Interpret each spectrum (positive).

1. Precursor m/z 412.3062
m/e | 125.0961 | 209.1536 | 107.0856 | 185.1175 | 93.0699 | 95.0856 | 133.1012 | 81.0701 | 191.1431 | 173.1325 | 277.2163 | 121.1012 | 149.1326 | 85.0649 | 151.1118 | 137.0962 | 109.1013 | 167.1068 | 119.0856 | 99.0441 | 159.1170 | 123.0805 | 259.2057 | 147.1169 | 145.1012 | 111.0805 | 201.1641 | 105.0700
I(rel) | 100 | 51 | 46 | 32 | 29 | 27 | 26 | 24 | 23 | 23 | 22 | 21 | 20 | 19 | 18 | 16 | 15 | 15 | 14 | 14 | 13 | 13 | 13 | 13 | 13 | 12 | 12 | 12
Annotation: Ion formula probably C23H42NO5+. (p = 0.89). It comes off at 10.2 min.
Assigned peaks: 277.2163 = C18H29O2+ (C5H13NO3 lost) | 209.1536 = C13H21O2+ | 201.1641 = C15H21+ | 191.1431 = C13H19O+ | 185.1175 = C10H17O3+ | 173.1325 = C13H17+ | 149.1326 = C11H17+ | 119.0856 = C9H11+ | 111.0805 = C7H11O+ | 109.1013 = C8H13+ | 107.0856 = C8H11+ | 105.0700 = C8H9+ | 99.0441 = C5H7O2+ | 95.0856 = C7H11+ | 93.0699 = C7H9+ | 85.0649 = C5H9O+ | 81.0701 = C6H9+

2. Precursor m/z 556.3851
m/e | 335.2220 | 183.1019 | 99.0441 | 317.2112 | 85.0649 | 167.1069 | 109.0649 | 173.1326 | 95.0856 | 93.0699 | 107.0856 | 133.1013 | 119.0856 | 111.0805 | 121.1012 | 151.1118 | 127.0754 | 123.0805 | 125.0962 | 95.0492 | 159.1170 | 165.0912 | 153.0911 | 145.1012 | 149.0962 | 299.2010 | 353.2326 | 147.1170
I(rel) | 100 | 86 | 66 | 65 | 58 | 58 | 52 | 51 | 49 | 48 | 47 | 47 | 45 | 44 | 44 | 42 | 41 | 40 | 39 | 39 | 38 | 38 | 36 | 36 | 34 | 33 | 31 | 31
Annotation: Likely formula C30H50O8 ([M+NH4]+, ion C30H54NO8+). (p = 0.90). It comes off at 10.2 min.
Assigned peaks: 353.2326 = C20H33O5+ | 335.2220 = C20H31O4+ | 299.2010 = C20H27O2+ | 183.1019 = C10H15O3+ | 173.1326 = C13H17+ | 119.0856 = C9H11+ | 111.0805 = C7H11O+ | 109.0649 = C7H9O+ | 107.0856 = C8H11+ | 99.0441 = C5H7O2+ | 95.0856 = C7H11+ | 95.0492 = C6H7O+ | 93.0699 = C7H9+ | 85.0649 = C5H9O+

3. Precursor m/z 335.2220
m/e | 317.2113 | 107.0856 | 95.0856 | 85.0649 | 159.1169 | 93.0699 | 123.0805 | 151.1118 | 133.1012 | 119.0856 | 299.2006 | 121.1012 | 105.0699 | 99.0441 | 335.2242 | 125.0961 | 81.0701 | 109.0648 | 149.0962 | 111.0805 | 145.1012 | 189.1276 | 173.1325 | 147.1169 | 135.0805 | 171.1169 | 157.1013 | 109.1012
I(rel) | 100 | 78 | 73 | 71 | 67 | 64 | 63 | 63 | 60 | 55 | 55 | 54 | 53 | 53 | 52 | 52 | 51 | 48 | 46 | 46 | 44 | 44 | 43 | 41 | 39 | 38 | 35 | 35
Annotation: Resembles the [M+H-2H2O]+ spectrum of FA 18:2;O3 (m/z 293.2111); the precursor differs by +C2H2O. (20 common, 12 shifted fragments) Ion formula C20H31O4+. The formula is firmer than the structure. Possibly an in-source product of scan 2. It comes off at 10.2 min.
Assigned peaks: 335.2242 = C20H31O4+ precursor | 317.2113 = C20H29O3+ (H2O lost) | 299.2006 = C20H27O2+ (2 H2O lost) | 189.1276 = C13H17O+ (C7H14O3 lost) | 173.1325 = C13H17+ (C7H14O4 lost) | 171.1169 = C13H15+ (C7H16O4 lost) | 119.0856 = C9H11+ | 111.0805 = C7H11O+ | 109.1012 = C8H13+ | 109.0648 = C7H9O+ | 107.0856 = C8H11+ | 105.0699 = C8H9+ | 95.0856 = C7H11+ | 93.0699 = C7H9+ | 81.0701 = C6H9+

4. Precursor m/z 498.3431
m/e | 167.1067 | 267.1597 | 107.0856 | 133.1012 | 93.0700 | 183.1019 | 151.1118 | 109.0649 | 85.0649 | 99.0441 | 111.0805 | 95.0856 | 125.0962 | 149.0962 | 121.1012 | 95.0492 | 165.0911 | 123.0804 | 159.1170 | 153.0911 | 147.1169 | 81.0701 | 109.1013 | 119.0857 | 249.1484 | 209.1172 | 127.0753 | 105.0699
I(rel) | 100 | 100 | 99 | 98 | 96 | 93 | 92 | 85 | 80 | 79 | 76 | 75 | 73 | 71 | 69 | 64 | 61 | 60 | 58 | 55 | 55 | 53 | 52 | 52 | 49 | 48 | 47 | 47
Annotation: Likely formula C27H44O7 ([M+NH4]+, ion C27H48NO7+). (p = 0.96). It comes off at 10.2 min.
Assigned peaks: 267.1597 = C15H23O4+ | 249.1484 = C15H21O3+ | 209.1172 = C12H17O3+ | 183.1019 = C10H15O3+ | 119.0857 = C9H11+ | 111.0805 = C7H11O+ | 109.1013 = C8H13+ | 109.0649 = C7H9O+ | 107.0856 = C8H11+ | 105.0699 = C8H9+ | 99.0441 = C5H7O2+ | 95.0856 = C7H11+ | 95.0492 = C6H7O+ | 93.0700 = C7H9+ | 85.0649 = C5H9O+ | 81.0701 = C6H9+

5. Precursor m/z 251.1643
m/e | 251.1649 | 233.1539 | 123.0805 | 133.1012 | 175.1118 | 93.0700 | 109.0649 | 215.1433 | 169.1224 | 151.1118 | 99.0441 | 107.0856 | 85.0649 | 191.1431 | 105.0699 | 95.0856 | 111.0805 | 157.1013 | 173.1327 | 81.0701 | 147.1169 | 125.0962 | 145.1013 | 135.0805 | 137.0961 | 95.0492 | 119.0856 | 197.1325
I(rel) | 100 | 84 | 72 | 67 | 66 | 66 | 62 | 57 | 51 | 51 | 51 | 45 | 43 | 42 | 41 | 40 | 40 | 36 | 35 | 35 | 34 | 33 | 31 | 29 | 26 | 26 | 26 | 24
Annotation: Composition C15H23O3+; not identified further. (p = 1.00). It comes off at 10.2 min.
Assigned peaks: 251.1649 = C15H23O3+ precursor | 233.1539 = C15H21O2+ (H2O lost) | 215.1433 = C15H19O+ (2 H2O lost) | 197.1325 = C15H17+ (3 H2O lost) | 191.1431 = C13H19O+ (C2H4O2 lost) | 175.1118 = C12H15O+ (C3H8O2 lost) | 173.1327 = C13H17+ (C2H6O3 lost) | 169.1224 = C10H17O2+ (C5H6O lost) | 157.1013 = C12H13+ (C3H10O3 lost) | 119.0856 = C9H11+ (C6H12O3 lost) | 111.0805 = C7H11O+ (C8H12O2 lost) | 109.0649 = C7H9O+ (C8H14O2 lost) | 107.0856 = C8H11+ (C7H12O3 lost) | 105.0699 = C8H9+ (C7H14O3 lost) | 99.0441 = C5H7O2+ (C10H16O lost) | 95.0856 = C7H11+ (C8H12O3 lost) | 95.0492 = C6H7O+ (C9H16O2 lost) | 93.0700 = C7H9+ (C8H14O3 lost) | 85.0649 = C5H9O+ (C10H14O2 lost) | 81.0701 = C6H9+ (C9H14O3 lost)

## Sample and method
Source given for the study: environmental samples
MS platform: Q Exactive
Study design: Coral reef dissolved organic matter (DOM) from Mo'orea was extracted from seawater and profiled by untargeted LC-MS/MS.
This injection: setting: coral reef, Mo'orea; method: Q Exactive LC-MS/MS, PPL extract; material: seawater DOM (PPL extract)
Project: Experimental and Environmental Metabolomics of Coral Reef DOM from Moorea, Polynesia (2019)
